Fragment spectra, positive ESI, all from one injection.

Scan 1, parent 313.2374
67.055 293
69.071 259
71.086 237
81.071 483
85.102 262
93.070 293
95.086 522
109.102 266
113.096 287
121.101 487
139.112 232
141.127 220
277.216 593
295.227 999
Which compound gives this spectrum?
The ion is C18H33O4+. (p = 0.99). It comes off at 4.1 min.
Possible structures for C18H32O4 [M+H]+ (probability): 10,12-dioxooctadecanoic acid, CCCCCCC(=O)CC(=O)CCCCCCCCC(=O)O 13%; something else 87%
Peaks: 67.055 C5H7+; 69.071 C5H9+; 71.086 C5H11+; 81.071 C6H9+; 85.102 C6H13+; 93.070 C7H9+; 95.086 C7H11+; 109.102 C8H13+; 113.096 C7H13O+; 121.101 C9H13+; 139.112 C9H15O+; 141.127 C9H17O+; 277.216 C18H29O2+ (2 H2O lost); 295.227 C18H31O3+ (H2O lost)

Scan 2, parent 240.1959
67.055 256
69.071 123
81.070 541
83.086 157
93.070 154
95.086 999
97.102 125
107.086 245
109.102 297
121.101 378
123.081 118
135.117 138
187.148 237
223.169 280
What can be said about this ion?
The ion is C14H26NO2+. (p = 0.99). It comes off at 4.2 min.
Peaks: 67.055 C5H7+; 69.071 C5H9+; 81.070 C6H9+; 83.086 C6H11+; 93.070 C7H9+; 95.086 C7H11+; 97.102 C7H13+; 107.086 C8H11+; 109.102 C8H13+; 121.101 C9H13+; 123.081 C8H11O+; 135.117 C10H15+; 187.148 C14H19+ (2 H2O + NH3 lost); 223.169 C14H23O2+ (NH3 lost)

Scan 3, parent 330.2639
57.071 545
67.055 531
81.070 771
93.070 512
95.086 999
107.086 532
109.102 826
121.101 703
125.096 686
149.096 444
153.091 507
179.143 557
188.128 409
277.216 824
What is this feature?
The ion is C18H36NO4+. (p = 1.00). It comes off at 4.2 min.
Peaks: 57.071 C4H9+; 67.055 C5H7+; 81.070 C6H9+; 93.070 C7H9+; 95.086 C7H11+; 107.086 C8H11+; 109.102 C8H13+; 121.101 C9H13+; 125.096 C8H13O+; 149.096 C10H13O+; 153.091 C9H13O2+; 179.143 C12H19O+; 188.128 C9H18NO3+; 277.216 C18H29O2+ (2 H2O + NH3 lost)

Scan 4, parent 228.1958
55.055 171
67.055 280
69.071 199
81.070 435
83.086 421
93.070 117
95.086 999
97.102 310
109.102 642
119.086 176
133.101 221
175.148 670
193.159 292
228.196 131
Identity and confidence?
The ion is C13H26NO2+. Likely class: Fatty Acyls. (p = 1.00). It comes off at 4.1 min.
Peaks: 55.055 C4H7+; 67.055 C5H7+; 69.071 C5H9+; 81.070 C6H9+; 83.086 C6H11+; 93.070 C7H9+; 95.086 C7H11+; 97.102 C7H13+; 109.102 C8H13+; 119.086 C9H11+; 133.101 C10H13+ (C3H13NO2 lost); 175.148 C13H19+ (2 H2O + NH3 lost); 193.159 C13H21O+ (H2O + NH3 lost); 228.196 precursor

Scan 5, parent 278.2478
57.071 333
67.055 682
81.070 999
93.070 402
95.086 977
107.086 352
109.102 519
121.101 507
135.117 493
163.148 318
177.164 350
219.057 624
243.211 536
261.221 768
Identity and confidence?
The ion is C18H32NO+. (p = 0.96). It comes off at 4.1 min.
Peaks: 57.071 C4H9+; 67.055 C5H7+; 81.070 C6H9+; 93.070 C7H9+; 95.086 C7H11+; 107.086 C8H11+; 109.102 C8H13+; 121.101 C9H13+; 135.117 C10H15+; 163.148 C12H19+; 177.164 C13H21+; 243.211 C18H27+ (H2O + NH3 lost); 261.221 C18H29O+ (NH3 lost)

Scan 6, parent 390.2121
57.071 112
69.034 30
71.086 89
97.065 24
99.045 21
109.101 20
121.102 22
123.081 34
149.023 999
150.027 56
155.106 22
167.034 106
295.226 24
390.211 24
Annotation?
No confident match or formula. It comes off at 4.1 min.

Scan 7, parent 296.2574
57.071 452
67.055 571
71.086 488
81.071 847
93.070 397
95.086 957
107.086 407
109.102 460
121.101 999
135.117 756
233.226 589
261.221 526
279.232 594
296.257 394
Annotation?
The ion is C18H34NO2+. (p = 1.00). It comes off at 4.3 min.
Peaks: 57.071 C4H9+; 67.055 C5H7+; 71.086 C5H11+; 81.071 C6H9+; 93.070 C7H9+; 95.086 C7H11+; 107.086 C8H11+; 109.102 C8H13+; 121.101 C9H13+; 135.117 C10H15+; 233.226 C17H29+ (CH5NO2 lost); 261.221 C18H29O+ (H2O + NH3 lost); 279.232 C18H31O2+ (NH3 lost); 296.257 precursor

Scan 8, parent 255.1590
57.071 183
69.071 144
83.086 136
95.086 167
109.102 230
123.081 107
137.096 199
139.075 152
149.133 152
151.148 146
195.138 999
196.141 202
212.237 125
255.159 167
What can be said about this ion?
Likely formula C14H22O4 ([M+H]+, ion C14H23O4+). (p = 0.90). It comes off at 4.2 min.
Possible structures for C14H22O4 [M+H]+ (probability): 2-(2,4-ditert-butyl-5-oxofuran-2-yl)acetic acid, CC(C)(C)C1=CC(CC(=O)O)(C(C)(C)C)OC1=O 7%; CCC1(CC)OC(=O)C(=C(C)OC(C)=O)C1(C)C 3%; something else 90%
Peaks: 57.071 C4H9+; 69.071 C5H9+; 83.086 C6H11+; 95.086 C7H11+; 109.102 C8H13+; 123.081 C8H11O+; 137.096 C9H13O+; 139.075 C8H11O2+; 149.133 C11H17+; 151.148 C11H19+; 195.138 C12H19O2+ (C2H4O2 lost); 255.159 precursor

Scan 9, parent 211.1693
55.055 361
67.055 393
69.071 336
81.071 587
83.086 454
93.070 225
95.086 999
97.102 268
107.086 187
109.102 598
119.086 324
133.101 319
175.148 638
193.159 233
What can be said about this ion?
The ion is C13H23O2+. (p = 1.00). It comes off at 4.1 min.
Peaks: 55.055 C4H7+; 67.055 C5H7+; 69.071 C5H9+; 81.071 C6H9+; 83.086 C6H11+; 93.070 C7H9+; 95.086 C7H11+; 97.102 C7H13+; 107.086 C8H11+; 109.102 C8H13+; 133.101 C10H13+ (C3H10O2 lost); 175.148 C13H19+ (2 H2O lost); 193.159 C13H21O+ (H2O lost)

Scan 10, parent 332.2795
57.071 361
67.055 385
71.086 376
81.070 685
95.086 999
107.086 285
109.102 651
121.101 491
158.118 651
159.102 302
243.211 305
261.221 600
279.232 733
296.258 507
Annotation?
The ion is C18H38NO4+. (p = 0.96). It comes off at 4.2 min.
Peaks: 57.071 C4H9+; 67.055 C5H7+; 71.086 C5H11+; 81.070 C6H9+; 95.086 C7H11+; 107.086 C8H11+; 109.102 C8H13+; 121.101 C9H13+; 158.118 C8H16NO2+; 159.102 C8H15O3+; 243.211 C18H27+ (H11NO4 lost); 261.221 C18H29O+ (H9NO3 lost); 279.232 C18H31O2+ (2 H2O + NH3 lost); 296.258 C18H34NO2+ (2 H2O lost)

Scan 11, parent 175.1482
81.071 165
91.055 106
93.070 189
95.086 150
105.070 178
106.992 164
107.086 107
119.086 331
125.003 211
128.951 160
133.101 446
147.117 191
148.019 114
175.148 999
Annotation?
The ion is C13H19+. Possibly formed in the source. (p = 0.99). It comes off at 4.1 min.
Peaks: 81.071 C6H9+ (C7H10 lost); 91.055 C7H7+ (C6H12 lost); 93.070 C7H9+ (C6H10 lost); 95.086 C7H11+ (C6H8 lost); 105.070 C8H9+ (C5H10 lost); 107.086 C8H11+ (C5H8 lost); 119.086 C9H11+ (C4H8 lost); 133.101 C10H13+ (C3H6 lost); 147.117 C11H15+ (C2H4 lost); 175.148 precursor

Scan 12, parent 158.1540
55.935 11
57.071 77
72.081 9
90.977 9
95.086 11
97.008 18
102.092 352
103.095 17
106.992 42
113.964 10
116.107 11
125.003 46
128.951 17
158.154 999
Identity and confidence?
The ion is C9H20NO+. (p = 1.00). It comes off at 4.1 min.
Peaks: 57.071 C4H9+; 102.092 C5H12NO+ (C4H8 lost); 158.154 precursor

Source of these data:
Instrument: Q Exactive
Study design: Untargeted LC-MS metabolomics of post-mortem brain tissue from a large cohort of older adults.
Sample: run type: blank
Dataset: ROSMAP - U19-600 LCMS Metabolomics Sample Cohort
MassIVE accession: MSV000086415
